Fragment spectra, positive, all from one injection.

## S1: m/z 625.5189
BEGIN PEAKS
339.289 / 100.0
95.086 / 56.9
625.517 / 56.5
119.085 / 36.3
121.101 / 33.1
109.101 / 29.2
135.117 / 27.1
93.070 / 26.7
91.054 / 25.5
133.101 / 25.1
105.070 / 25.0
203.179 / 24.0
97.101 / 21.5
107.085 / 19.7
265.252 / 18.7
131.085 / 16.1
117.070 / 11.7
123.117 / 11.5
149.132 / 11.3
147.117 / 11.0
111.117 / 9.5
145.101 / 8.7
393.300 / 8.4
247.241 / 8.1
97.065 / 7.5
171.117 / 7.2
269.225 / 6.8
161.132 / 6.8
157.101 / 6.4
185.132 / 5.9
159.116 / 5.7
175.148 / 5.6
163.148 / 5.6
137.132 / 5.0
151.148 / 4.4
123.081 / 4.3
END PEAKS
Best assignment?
Likely formula C41H70O5 ([M+H-H2O]+, ion C41H69O4+). Likely class: Glycerolipids. Retention time: 49.0 min.
Assigned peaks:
- 625.517 precursor
- 393.300 C24H41O4+
- 339.289 C21H39O3+
- 269.225 C20H29+
- 265.252 C18H33O+
- 247.241 C18H31+
- 203.179 C15H23+
- 185.132 C14H17+
- 175.148 C13H19+
- 171.117 C13H15+
- 163.148 C12H19+
- 161.132 C12H17+
- 159.116 C12H15+
- 157.101 C12H13+
- 151.148 C11H19+
- 149.132 C11H17+
- 147.117 C11H15+
- 145.101 C11H13+
- 137.132 C10H17+
- 135.117 C10H15+
- 133.101 C10H13+
- 131.085 C10H11+
- 123.117 C9H15+
- 123.081 C8H11O+
- 121.101 C9H13+
- 119.085 C9H11+
- 117.070 C9H9+
- 111.117 C8H15+
- 109.101 C8H13+
- 107.085 C8H11+
- 105.070 C8H9+
- 97.101 C7H13+
- 97.065 C6H9O+
- 95.086 C7H11+
- 93.070 C7H9+
- 91.054 C7H7+

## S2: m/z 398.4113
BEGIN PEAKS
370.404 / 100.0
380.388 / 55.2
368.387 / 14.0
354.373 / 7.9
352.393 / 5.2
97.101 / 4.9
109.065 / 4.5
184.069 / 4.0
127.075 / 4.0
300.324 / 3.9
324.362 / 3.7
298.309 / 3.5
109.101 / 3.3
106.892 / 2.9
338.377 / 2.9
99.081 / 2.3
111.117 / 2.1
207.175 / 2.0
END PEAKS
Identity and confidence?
No confident match or formula. Retention time: 50.2 min.

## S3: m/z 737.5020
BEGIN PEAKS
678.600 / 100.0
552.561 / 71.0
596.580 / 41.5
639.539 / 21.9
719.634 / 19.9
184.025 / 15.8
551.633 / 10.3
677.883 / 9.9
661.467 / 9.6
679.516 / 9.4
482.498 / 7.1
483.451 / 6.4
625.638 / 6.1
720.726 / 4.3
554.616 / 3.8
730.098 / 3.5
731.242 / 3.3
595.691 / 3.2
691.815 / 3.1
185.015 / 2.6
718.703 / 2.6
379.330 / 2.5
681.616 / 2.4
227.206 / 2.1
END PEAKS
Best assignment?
Not annotated. Retention time: 51.2 min.

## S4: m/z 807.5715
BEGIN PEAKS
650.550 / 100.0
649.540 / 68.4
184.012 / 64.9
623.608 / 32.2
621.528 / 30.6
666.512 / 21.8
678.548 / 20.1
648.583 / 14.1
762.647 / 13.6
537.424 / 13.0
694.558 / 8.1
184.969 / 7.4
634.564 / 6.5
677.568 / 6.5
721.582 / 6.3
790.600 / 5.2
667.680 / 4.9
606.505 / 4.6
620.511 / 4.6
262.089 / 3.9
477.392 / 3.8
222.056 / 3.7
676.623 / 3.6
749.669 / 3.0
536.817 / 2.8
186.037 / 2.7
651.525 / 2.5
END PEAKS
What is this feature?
Unassigned. Retention time: 51.7 min.

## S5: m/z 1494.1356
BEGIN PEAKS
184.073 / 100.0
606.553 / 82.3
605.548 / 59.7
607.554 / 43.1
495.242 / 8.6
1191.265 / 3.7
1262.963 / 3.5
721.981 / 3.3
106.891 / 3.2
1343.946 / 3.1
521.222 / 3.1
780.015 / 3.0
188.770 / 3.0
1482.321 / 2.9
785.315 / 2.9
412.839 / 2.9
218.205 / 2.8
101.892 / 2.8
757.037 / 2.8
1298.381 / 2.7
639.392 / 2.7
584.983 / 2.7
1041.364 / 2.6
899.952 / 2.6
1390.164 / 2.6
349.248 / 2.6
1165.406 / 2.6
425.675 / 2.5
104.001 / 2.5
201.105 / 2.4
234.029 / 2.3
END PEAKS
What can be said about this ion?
Not annotated. Retention time: 60.0 min.

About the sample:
Organism: Homo sapiens
Acquired on: LTQ Orbitrap Velos
Run details: treatment: mock infection (control); method: lipidomics LC-MS/MS, HSST3 column, positive mode; material: primary lung fibroblasts; time: 36 h
Data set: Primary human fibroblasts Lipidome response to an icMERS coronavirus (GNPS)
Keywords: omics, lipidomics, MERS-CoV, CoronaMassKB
